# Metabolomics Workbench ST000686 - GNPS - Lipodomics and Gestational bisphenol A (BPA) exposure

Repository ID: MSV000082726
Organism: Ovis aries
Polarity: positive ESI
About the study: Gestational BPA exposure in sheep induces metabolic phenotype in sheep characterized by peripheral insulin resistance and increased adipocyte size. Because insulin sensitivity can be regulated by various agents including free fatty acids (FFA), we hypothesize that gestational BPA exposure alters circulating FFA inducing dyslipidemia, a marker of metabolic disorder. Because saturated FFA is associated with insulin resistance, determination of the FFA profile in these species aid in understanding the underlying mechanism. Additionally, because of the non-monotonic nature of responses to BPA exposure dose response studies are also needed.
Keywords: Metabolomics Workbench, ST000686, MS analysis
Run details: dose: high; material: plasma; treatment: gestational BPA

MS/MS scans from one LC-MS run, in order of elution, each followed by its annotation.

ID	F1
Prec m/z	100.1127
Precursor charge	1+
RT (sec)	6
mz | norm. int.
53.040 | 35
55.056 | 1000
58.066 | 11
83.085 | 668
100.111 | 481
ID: Ion formula C6H14N+; adduct and structure open. Class: Organonitrogen compounds.

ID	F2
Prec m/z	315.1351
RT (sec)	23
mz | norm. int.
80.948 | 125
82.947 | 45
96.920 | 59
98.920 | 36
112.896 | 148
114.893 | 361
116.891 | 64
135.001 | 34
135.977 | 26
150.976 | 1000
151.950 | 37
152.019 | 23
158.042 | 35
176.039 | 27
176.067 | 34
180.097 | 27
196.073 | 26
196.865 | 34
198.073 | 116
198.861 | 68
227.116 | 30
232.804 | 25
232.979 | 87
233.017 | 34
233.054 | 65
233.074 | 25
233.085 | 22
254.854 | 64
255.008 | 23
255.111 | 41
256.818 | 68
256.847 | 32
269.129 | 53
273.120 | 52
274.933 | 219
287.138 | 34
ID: No annotation.

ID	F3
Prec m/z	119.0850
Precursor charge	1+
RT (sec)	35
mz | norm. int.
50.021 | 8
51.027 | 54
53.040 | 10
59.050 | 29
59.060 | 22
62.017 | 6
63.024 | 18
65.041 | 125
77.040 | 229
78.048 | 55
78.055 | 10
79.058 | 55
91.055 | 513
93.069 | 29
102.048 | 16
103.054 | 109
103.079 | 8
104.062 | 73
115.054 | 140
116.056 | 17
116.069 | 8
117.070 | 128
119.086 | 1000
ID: Ion formula C9H11+; adduct and structure open. Class: Benzene and substituted derivatives.

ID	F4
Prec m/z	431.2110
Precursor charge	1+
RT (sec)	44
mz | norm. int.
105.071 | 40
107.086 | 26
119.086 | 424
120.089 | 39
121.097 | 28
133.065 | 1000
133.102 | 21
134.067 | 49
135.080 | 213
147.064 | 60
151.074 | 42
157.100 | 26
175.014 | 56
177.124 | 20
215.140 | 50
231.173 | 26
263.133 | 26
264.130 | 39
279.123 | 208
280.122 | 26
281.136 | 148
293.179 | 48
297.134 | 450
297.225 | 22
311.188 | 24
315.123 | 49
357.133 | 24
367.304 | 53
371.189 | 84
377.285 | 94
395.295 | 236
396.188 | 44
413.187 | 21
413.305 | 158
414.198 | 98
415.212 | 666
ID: Ion C24H31O7+, likely [M+H]+ of C24H30O7; structure open.

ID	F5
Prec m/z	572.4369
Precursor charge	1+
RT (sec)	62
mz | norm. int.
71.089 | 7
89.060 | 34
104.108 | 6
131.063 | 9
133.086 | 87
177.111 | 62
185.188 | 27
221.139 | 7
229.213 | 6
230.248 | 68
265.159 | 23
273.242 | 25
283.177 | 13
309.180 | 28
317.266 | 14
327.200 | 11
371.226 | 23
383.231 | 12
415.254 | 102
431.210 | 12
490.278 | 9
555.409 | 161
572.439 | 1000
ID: Ion formula C28H62NO10+; adduct and structure open. Class: Organooxygen compounds.

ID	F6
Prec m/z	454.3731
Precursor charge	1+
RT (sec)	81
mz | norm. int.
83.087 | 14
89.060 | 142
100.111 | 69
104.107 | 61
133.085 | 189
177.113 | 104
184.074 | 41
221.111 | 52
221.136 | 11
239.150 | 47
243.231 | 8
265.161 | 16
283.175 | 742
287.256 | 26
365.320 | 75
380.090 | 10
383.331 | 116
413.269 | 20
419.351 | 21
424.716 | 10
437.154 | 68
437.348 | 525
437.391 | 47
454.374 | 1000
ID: Ion C23H52NO7+, likely [M+NH4]+ of C23H48O7; structure open. Class: Organooxygen compounds.
Candidates for C23H48O7 [M+NH4]+, with the chance of each: CCCCCCCCCCCOCCOCCOCCOCCOCCOCCO: 39%; CCCCCCCCCC(C)OCCOCCOCCOCCOCCOCCO (in silico): 3%; other: 58%

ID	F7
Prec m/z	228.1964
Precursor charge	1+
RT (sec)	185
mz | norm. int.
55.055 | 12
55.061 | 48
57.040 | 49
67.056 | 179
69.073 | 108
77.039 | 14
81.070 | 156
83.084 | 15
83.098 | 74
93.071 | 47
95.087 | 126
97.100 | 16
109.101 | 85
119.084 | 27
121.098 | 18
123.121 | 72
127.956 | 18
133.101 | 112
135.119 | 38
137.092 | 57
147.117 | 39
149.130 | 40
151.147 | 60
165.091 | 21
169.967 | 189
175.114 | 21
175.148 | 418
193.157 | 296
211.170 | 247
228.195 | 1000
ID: Ion formula C13H26NO2+; adduct and structure open. Class: Fatty Acyls.

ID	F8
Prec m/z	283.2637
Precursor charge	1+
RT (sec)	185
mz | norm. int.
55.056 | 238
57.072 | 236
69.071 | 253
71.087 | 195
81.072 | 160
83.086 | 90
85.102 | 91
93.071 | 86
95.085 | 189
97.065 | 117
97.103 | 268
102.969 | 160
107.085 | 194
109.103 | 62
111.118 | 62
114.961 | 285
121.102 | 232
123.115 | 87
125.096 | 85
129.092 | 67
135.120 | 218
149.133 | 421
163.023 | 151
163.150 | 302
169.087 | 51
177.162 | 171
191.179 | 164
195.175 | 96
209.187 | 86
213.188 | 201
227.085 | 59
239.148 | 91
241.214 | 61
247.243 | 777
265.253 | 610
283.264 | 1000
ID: Ion formula C18H35O2+; adduct and structure open. Class: Fatty Acyls.

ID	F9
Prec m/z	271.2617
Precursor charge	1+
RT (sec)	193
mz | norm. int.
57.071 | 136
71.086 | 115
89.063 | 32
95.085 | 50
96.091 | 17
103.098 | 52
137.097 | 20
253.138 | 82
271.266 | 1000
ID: Ion C17H35O2+, likely [M+H]+ of C17H34O2; structure open. Class: Fatty Acyls.
Candidates for C17H34O2 [M+H]+, with the chance of each: Methyl hexadecanoate, CCCCCCCCCCCCCCCC(=O)OC: 46%; other: 54%

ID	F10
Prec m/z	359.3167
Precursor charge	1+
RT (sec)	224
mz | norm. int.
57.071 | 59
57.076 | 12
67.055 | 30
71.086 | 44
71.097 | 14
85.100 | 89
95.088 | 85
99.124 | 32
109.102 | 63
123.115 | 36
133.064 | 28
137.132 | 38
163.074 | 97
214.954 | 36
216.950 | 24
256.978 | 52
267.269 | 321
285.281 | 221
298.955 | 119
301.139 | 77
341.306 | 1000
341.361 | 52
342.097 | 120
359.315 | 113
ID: Ion formula C21H43O4+; adduct and structure open. Class: Glycerolipids.

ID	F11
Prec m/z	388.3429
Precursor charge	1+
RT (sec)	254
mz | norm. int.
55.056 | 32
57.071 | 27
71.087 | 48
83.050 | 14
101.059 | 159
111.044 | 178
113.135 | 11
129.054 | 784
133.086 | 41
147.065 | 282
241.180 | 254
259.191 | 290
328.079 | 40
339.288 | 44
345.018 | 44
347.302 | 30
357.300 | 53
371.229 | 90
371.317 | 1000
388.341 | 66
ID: Ion formula C22H46NO4+; adduct and structure open. Class: Fatty Acyls.

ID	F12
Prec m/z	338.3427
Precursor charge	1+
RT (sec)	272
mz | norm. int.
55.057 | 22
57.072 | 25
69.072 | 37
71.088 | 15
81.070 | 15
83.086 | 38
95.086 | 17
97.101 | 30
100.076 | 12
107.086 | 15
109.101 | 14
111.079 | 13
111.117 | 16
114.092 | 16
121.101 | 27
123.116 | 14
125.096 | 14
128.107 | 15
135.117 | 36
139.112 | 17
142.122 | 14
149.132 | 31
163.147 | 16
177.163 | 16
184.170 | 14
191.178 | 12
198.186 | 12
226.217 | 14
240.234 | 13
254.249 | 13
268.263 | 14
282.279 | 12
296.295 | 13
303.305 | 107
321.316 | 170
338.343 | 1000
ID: Ion formula C22H44NO+; adduct and structure open. Class: Fatty Acyls.

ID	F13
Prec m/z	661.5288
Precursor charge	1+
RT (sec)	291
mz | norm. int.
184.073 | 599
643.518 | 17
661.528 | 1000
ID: Ion C36H74N2O6P+, likely [M+H]+ of C36H73N2O6P; structure open. Class: Sphingolipids.

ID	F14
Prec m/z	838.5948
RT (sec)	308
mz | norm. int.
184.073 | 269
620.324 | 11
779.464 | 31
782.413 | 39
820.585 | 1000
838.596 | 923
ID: Unassigned.

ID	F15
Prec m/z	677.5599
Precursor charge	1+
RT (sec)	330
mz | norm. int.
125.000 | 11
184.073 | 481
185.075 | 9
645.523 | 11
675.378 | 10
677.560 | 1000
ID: sphingomyelin; SM 32:0;O2; C37H77N2O6P; [M+H]+.

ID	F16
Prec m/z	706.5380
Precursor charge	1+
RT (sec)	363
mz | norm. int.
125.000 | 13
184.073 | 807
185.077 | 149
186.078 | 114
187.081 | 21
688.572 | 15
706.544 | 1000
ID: Fragments are those of a phosphatidylcholine. Mass fits PC 30:0, C38H76NO8P, as [M+H]+.

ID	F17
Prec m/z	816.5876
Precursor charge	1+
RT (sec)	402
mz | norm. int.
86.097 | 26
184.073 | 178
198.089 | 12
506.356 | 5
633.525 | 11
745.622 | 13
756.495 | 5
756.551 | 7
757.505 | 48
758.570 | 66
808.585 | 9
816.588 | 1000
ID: Level 3: PC O-40:8 | C48H82NO7P | [M+H]+.

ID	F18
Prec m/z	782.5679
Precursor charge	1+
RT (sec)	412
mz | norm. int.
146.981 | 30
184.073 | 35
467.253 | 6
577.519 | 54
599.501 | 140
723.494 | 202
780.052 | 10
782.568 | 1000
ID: Ion formula C42H82NNaO8P+; adduct and structure open. Class: Glycerophospholipids.
